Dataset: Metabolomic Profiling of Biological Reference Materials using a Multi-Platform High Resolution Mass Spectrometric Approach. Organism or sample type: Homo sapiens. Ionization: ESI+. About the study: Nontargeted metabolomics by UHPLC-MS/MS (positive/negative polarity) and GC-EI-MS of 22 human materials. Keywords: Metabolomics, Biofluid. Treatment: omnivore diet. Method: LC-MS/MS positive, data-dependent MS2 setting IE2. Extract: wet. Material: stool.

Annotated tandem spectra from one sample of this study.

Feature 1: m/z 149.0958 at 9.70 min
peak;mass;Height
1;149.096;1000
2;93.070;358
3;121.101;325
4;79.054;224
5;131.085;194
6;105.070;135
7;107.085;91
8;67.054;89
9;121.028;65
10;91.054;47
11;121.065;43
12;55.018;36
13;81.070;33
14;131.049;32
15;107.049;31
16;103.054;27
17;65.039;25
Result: Composition C10H13O+; not identified further. (p = 1.00).
Peaks: 149.096 = C10H13O+ precursor; 131.085 = C10H11+; 121.101 = C9H13+; 121.065 = C8H9O+; 107.085 = C8H11+; 107.049 = C7H7O+; 105.070 = C8H9+; 103.054 = C8H7+; 93.070 = C7H9+; 91.054 = C7H7+; 81.070 = C6H9+; 79.054 = C6H7+; 67.054 = C5H7+; 65.039 = C5H5+; 55.018 = C3H3O+

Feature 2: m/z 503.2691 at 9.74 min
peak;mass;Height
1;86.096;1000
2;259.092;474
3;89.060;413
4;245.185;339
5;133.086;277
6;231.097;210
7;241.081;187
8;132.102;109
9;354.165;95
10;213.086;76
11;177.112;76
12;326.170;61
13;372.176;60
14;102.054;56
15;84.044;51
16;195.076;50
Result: Ion C22H39N4O9+, likely [M+H]+ of C22H38N4O9; structure open. Class: Polypeptides. (p = 0.97).
Peaks: 372.176 = C16H26N3O7+; 354.165 = C16H24N3O6+; 326.170 = C15H24N3O5+; 259.092 = C10H15N2O6+; 245.185 = C12H25N2O3+; 241.081 = C10H13N2O5+; 231.097 = C9H15N2O5+; 213.086 = C9H13N2O4+; 195.076 = C9H11N2O3+; 177.112 = C8H17O4+; 133.086 = C6H13O3+; 132.102 = C6H14NO2+; 102.054 = C4H8NO2+; 89.060 = C4H9O2+; 86.096 = C5H12N+; 84.044 = C4H6NO+

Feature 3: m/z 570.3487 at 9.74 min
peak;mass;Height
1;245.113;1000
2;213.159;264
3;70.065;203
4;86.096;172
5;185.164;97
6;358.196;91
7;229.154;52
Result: Ion C27H48N5O8+, likely [M+H]+ of C27H47N5O8; structure open. Class: Polypeptides. (p = 0.94).
Peaks: 358.196 = C16H28N3O6+; 245.113 = C10H17N2O5+; 229.154 = C11H21N2O3+; 213.159 = C11H21N2O2+; 185.164 = C10H21N2O+; 86.096 = C5H12N+; 70.065 = C4H8N+

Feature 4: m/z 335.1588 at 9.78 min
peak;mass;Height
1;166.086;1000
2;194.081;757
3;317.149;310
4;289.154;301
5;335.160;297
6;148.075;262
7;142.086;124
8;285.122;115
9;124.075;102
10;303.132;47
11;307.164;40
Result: Composition C17H23N2O5+; not identified further. (p = 0.97).
Peaks: 335.160 = C17H23N2O5+ precursor; 317.149 = C17H21N2O4+; 307.164 = C16H23N2O4+; 289.154 = C16H21N2O3+; 285.122 = C16H17N2O3+; 194.081 = C10H12NO3+; 166.086 = C9H12NO2+; 148.075 = C9H10NO+; 142.086 = C7H12NO2+; 124.075 = C7H10NO+

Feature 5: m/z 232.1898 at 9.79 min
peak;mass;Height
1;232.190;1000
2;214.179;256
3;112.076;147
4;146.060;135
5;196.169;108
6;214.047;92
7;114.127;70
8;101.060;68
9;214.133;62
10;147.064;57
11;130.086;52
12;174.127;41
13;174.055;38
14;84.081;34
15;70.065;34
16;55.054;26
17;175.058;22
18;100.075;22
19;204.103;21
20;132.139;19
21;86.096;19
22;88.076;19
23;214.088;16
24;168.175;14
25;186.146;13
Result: Ion C12H26NO3+, likely [M+H]+ of C12H25NO3; structure open. (p = 0.92).
Peaks: 232.190 = C12H26NO3+ precursor; 214.179 = C12H24NO2+; 196.169 = C12H22NO+; 132.139 = C7H18NO+; 130.086 = C6H12NO2+; 114.127 = C7H16N+; 112.076 = C6H10NO+; 101.060 = C5H9O2+; 100.075 = C5H10NO+; 88.076 = C4H10NO+; 86.096 = C5H12N+; 84.081 = C5H10N+; 70.065 = C4H8N+; 55.054 = C4H7+

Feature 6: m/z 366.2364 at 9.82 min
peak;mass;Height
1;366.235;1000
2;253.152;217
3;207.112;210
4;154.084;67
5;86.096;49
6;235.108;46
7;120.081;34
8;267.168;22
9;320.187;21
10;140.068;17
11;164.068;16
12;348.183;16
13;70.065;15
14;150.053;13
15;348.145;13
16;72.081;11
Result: Ion C17H33N3NaO4+, likely [M+Na]+ of C17H33N3O4; structure open. Class: Polypeptides. This ion alone may not settle the call. (p = 0.91).
Peaks: 366.235 = C17H33N3NaO4+ precursor; 267.168 = C12H24N2NaO3+; 253.152 = C11H22N2NaO3+; 164.068 = C7H11NNaO2+; 154.084 = C6H13NNaO2+; 150.053 = C6H9NNaO2+; 140.068 = C5H11NNaO2+; 120.081 = C8H10N+; 86.096 = C5H12N+; 72.081 = C4H10N+; 70.065 = C4H8N+

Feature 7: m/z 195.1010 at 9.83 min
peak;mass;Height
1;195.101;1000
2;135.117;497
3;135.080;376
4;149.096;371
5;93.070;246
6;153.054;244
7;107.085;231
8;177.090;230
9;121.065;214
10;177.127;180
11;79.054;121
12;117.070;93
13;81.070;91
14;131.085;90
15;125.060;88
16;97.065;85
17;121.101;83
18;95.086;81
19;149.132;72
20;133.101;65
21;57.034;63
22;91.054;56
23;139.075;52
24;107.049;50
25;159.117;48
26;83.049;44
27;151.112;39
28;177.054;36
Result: Composition C11H15O3+; not identified further. (p = 0.99).
Peaks: 195.101 = C11H15O3+ precursor; 177.090 = C11H13O2+; 153.054 = C8H9O3+; 151.112 = C10H15O+; 149.096 = C10H13O+; 139.075 = C8H11O2+; 135.080 = C9H11O+; 133.101 = C10H13+; 131.085 = C10H11+; 125.060 = C7H9O2+; 121.101 = C9H13+; 121.065 = C8H9O+; 117.070 = C9H9+; 107.085 = C8H11+; 107.049 = C7H7O+; 97.065 = C6H9O+; 95.086 = C7H11+; 93.070 = C7H9+; 91.054 = C7H7+; 83.049 = C5H7O+; 81.070 = C6H9+; 79.054 = C6H7+; 57.034 = C3H5O+

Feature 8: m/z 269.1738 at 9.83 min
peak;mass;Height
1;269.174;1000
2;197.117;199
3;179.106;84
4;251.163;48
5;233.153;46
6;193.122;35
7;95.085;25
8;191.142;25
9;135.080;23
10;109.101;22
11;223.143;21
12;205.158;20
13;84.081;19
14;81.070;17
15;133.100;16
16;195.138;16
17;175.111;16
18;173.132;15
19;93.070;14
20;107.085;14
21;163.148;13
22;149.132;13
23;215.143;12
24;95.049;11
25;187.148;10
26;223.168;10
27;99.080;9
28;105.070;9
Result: Composition C15H25O4+; not identified further. (p = 1.00).
Peaks: 269.174 = C15H25O4+ precursor; 251.163 = C15H23O3+; 233.153 = C15H21O2+; 223.168 = C14H23O2+; 215.143 = C15H19O+; 205.158 = C14H21O+; 197.117 = C11H17O3+; 195.138 = C12H19O2+; 193.122 = C12H17O2+; 191.142 = C13H19O+; 187.148 = C14H19+; 179.106 = C11H15O2+; 175.111 = C12H15O+; 173.132 = C13H17+; 163.148 = C12H19+; 149.132 = C11H17+; 135.080 = C9H11O+; 133.100 = C10H13+; 109.101 = C8H13+; 107.085 = C8H11+; 105.070 = C8H9+; 99.080 = C6H11O+; 95.085 = C7H11+; 95.049 = C6H7O+; 93.070 = C7H9+; 81.070 = C6H9+

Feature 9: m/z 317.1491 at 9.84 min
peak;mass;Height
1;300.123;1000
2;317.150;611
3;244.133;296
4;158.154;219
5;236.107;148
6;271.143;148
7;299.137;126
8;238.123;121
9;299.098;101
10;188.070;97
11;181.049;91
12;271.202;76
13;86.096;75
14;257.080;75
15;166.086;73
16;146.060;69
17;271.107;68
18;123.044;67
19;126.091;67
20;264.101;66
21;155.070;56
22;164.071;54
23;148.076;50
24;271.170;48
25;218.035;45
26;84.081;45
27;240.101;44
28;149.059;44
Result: Composition C17H21N2O4+; not identified further. (p = 0.98).
Peaks: 317.150 = C17H21N2O4+ precursor; 300.123 = C17H18NO4+; 271.143 = C16H19N2O2+; 271.107 = C15H15N2O3+; 264.101 = C17H14NO2+; 257.080 = C15H13O4+; 244.133 = C15H18NO2+; 240.101 = C15H14NO2+; 238.123 = C16H16NO+; 236.107 = C16H14NO+; 188.070 = C11H10NO2+; 181.049 = C9H9O4+; 166.086 = C9H12NO2+; 164.071 = C9H10NO2+; 155.070 = C8H11O3+; 149.059 = C9H9O2+; 148.076 = C9H10NO+; 146.060 = C9H8NO+; 126.091 = C7H12NO+; 123.044 = C7H7O2+; 86.096 = C5H12N+; 84.081 = C5H10N+

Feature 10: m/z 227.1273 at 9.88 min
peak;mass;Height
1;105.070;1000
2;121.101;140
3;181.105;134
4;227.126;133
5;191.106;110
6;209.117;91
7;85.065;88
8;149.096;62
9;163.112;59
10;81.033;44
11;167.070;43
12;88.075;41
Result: Ion C12H19O4+, likely [M+H]+ of C12H18O4; structure open. (p = 0.94).
Peaks: 227.126 = C12H19O4+ precursor; 209.117 = C12H17O3+; 191.106 = C12H15O2+; 167.070 = C9H11O3+; 163.112 = C11H15O+; 149.096 = C10H13O+; 121.101 = C9H13+; 105.070 = C8H9+; 85.065 = C5H9O+; 81.033 = C5H5O+

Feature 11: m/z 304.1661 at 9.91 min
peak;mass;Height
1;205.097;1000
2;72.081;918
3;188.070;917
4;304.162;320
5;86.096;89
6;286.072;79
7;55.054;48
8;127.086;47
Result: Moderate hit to Val-trp, CC(C)C(N)C(=O)NC(Cc1c[nH]c2ccccc12)C(=O)O; C16H21N3O3 as [M+H]+. The formula is firmer than the structure. Belongs to Carboxylic acids and derivatives.
Peaks: 304.162 = C16H22N3O3+ precursor; 205.097 = C11H13N2O2+; 188.070 = C11H10NO2+; 127.086 = C6H11N2O+; 86.096 = C5H12N+; 72.081 = C4H10N+; 55.054 = C4H7+

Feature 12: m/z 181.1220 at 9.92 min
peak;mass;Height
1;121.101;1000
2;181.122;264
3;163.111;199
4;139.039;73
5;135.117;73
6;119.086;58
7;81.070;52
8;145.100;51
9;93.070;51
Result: Ion C11H17O2+, likely [M+H]+ of C11H16O2; structure open. (p = 0.87).
Peaks: 181.122 = C11H17O2+ precursor; 163.111 = C11H15O+; 145.100 = C11H13+; 135.117 = C10H15+; 121.101 = C9H13+; 119.086 = C9H11+; 93.070 = C7H9+; 81.070 = C6H9+

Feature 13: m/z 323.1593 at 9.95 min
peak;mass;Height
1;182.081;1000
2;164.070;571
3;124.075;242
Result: Tentative composition C16H23N2O5+. (p = 0.51).
Peaks: 182.081 = C9H12NO3+; 164.070 = C9H10NO2+; 124.075 = C7H10NO+

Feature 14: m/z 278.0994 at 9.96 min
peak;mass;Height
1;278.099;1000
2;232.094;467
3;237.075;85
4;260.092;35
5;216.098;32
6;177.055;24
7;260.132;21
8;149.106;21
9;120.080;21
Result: Ion C12H17NNaO5+, likely [M+Na]+ of C12H17NO5; structure open. (p = 0.94).
Peaks: 278.099 = C12H17NNaO5+ precursor; 237.075 = C12H13O5+; 232.094 = C11H15NNaO3+; 216.098 = C11H15NNaO2+; 177.055 = C10H9O3+; 120.080 = C8H10N+

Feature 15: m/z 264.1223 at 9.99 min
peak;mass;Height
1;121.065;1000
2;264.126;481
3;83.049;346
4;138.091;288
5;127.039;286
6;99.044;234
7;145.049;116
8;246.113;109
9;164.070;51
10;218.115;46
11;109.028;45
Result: Ion C14H18NO4+, likely [M+H]+ of C14H17NO4; structure open. Class: Phenols. (p = 0.96).
Peaks: 164.070 = C9H10NO2+; 145.049 = C6H9O4+; 138.091 = C8H12NO+; 127.039 = C6H7O3+; 121.065 = C8H9O+; 109.028 = C6H5O2+; 99.044 = C5H7O2+; 83.049 = C5H7O+

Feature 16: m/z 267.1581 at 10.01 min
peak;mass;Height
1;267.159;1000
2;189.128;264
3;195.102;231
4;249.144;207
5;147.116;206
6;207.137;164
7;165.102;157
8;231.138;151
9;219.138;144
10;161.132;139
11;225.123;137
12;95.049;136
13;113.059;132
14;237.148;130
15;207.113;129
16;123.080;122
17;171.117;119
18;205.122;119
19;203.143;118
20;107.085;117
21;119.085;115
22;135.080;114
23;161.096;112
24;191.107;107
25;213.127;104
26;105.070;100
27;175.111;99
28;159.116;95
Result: Composition C15H23O4+; not identified further. (p = 0.99).
Peaks: 267.159 = C15H23O4+ precursor; 237.148 = C14H21O3+; 231.138 = C15H19O2+; 219.138 = C14H19O2+; 213.127 = C15H17O+; 207.137 = C13H19O2+; 205.122 = C13H17O2+; 203.143 = C14H19O+; 195.102 = C11H15O3+; 191.107 = C12H15O2+; 189.128 = C13H17O+; 175.111 = C12H15O+; 171.117 = C13H15+; 161.132 = C12H17+; 161.096 = C11H13O+; 159.116 = C12H15+; 147.116 = C11H15+; 135.080 = C9H11O+; 123.080 = C8H11O+; 119.085 = C9H11+; 113.059 = C6H9O2+; 107.085 = C8H11+; 105.070 = C8H9+; 95.049 = C6H7O+

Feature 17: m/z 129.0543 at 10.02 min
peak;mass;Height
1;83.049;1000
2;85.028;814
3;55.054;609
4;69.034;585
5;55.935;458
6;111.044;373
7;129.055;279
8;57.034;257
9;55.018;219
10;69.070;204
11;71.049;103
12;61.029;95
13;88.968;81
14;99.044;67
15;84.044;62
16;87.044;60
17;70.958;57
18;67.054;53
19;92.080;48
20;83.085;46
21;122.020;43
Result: Composition C6H9O3+; not identified further. (p = 1.00).
Peaks: 129.055 = C6H9O3+ precursor; 111.044 = C6H7O2+; 99.044 = C5H7O2+; 87.044 = C4H7O2+; 85.028 = C4H5O2+; 83.049 = C5H7O+; 71.049 = C4H7O+; 69.034 = C4H5O+; 67.054 = C5H7+; 61.029 = C2H5O2+; 57.034 = C3H5O+; 55.054 = C4H7+; 55.018 = C3H3O+

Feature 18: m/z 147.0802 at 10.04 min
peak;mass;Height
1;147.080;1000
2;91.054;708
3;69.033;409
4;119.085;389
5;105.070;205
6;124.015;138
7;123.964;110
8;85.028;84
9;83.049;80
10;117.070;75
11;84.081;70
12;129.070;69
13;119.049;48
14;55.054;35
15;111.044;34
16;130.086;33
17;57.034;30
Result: Composition C10H11O+; not identified further. (p = 1.00).
Peaks: 147.080 = C10H11O+ precursor; 129.070 = C10H9+; 119.085 = C9H11+; 119.049 = C8H7O+; 117.070 = C9H9+; 105.070 = C8H9+; 91.054 = C7H7+; 83.049 = C5H7O+; 69.033 = C4H5O+; 57.034 = C3H5O+; 55.054 = C4H7+

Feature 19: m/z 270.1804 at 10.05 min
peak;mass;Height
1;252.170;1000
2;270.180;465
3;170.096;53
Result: Ion C13H24N3O3+, likely [M+H]+ of C13H23N3O3; structure open. (p = 0.83).
Peaks: 270.180 = C13H24N3O3+ precursor; 252.170 = C13H22N3O2+; 170.096 = C12H12N+

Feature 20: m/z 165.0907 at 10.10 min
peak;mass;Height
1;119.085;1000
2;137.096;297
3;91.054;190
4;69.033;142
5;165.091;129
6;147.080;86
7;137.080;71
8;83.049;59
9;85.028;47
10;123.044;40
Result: Composition C10H13O2+; not identified further. Possibly formed in the source. (p = 1.00).
Peaks: 165.091 = C10H13O2+ precursor; 147.080 = C10H11O+; 137.096 = C9H13O+; 123.044 = C7H7O2+; 119.085 = C9H11+; 91.054 = C7H7+; 85.028 = C4H5O2+; 83.049 = C5H7O+; 69.033 = C4H5O+

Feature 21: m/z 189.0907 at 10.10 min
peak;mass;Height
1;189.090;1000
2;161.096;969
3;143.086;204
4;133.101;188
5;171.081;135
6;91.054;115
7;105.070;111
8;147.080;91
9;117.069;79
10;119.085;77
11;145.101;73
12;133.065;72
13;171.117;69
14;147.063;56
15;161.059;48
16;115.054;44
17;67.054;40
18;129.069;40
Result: Composition C12H13O2+; not identified further. (p = 1.00).
Peaks: 189.090 = C12H13O2+ precursor; 171.081 = C12H11O+; 161.096 = C11H13O+; 161.059 = C10H9O2+; 147.080 = C10H11O+; 145.101 = C11H13+; 143.086 = C11H11+; 133.101 = C10H13+; 133.065 = C9H9O+; 129.069 = C10H9+; 119.085 = C9H11+; 117.069 = C9H9+; 115.054 = C9H7+; 105.070 = C8H9+; 91.054 = C7H7+; 67.054 = C5H7+

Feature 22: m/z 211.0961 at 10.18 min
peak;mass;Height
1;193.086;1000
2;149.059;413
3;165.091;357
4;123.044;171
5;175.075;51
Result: Ion C11H15O4+, likely [M+H]+ of C11H14O4; structure open. (p = 1.00).
Possible structures for C11H14O4 [M+H]+ (probability): O=C(O)CCCCc1cc(O)cc(O)c1 0.42; 5-34DiHydroxyPhenylValeric acid, O=C(O)CCCCc1ccc(O)c(O)c1 0.08; not listed 0.50
Peaks: 193.086 = C11H13O3+; 175.075 = C11H11O2+; 165.091 = C10H13O2+; 149.059 = C9H9O2+; 123.044 = C7H7O2+
